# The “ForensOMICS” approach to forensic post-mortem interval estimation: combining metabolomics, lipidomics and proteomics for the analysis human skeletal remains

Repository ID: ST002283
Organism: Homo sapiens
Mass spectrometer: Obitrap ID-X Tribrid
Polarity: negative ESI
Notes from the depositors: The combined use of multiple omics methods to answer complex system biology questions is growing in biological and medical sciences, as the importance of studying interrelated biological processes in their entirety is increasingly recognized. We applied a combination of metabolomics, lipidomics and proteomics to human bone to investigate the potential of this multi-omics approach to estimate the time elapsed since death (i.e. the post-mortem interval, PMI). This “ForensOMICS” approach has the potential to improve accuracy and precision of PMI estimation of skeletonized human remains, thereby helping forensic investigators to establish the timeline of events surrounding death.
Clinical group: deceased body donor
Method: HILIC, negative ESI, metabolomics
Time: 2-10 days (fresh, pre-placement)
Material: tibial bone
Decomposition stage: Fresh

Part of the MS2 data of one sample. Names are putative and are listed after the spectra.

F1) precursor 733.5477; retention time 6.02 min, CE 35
673.526 [100] [C37H74N2O6P- (C2H4O2 lost)] 168.042 [15] [C4H11NO4P-] 601.612 [2] 515.511 [2] 733.543 [2] [C39H78N2O8P- (precursor)] 263.215 [2] 224.888 [2] 104.888 [2] 253.080 [2] 369.778 [2] 261.759 [2] 97.069 [1]
F2) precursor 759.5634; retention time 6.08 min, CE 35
699.542 [100] [C39H76N2O6P- (C2H4O2 lost)] 168.042 [16] [C4H11NO4P-] 608.868 [5] 248.138 [5] 623.484 [5] 192.124 [5] [C8H18NO4-] 112.985 [4] 127.093 [4] 113.901 [4] 125.904 [3]
F3) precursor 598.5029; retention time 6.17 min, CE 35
552.499 [100] [C34H66NO4- (CH2O2 lost)] 522.486 [17] [C33H64NO3- (C2H4O3 lost)] 280.264 [11] [C18H34NO-]
F4) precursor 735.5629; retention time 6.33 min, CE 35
675.542 [100] [C37H76N2O6P- (C2H4O2 lost)] 168.042 [15] [C4H11NO4P-] 241.216 [12] [C15H29O2-] 531.966 [8] 535.370 [7] [C28H56O7P-] 303.715 [7] 236.799 [7] 251.761 [6] 148.081 [5] 110.055 [5] 110.002 [4] 92.955 [3] 85.011 [3] 92.943 [3]
F5) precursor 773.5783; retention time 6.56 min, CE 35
713.557 [100] [C40H78N2O6P- (C2H4O2 lost)] 168.042 [16] [C4H11NO4P-] 595.382 [6] 727.478 [5] 463.286 [3] 462.285 [3] 594.383 [2] 714.504 [1] 362.940 [1] 773.581 [1] [C42H82N2O8P- (precursor)]

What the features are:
F1 (733.5477): Level 3: SM 33:1;O2 | C38H77N2O6P | [M+HCOO]-.
F2 (759.5634): Level 3: SM 35:2;O2 | C40H79N2O6P | [M+HCOO]-.
F3 (598.5029): The ion is C35H68NO6-.
F4 (735.5629): SM 33:0;O2, C38H79N2O6P, [M+HCOO]-; sphingomyelin by its class-specific fragments.
F5 (773.5783): SM 36:2;O2, C41H81N2O6P, [M+HCOO]-; sphingomyelin by its class-specific fragments. Only the total of carbons and double bonds is known.
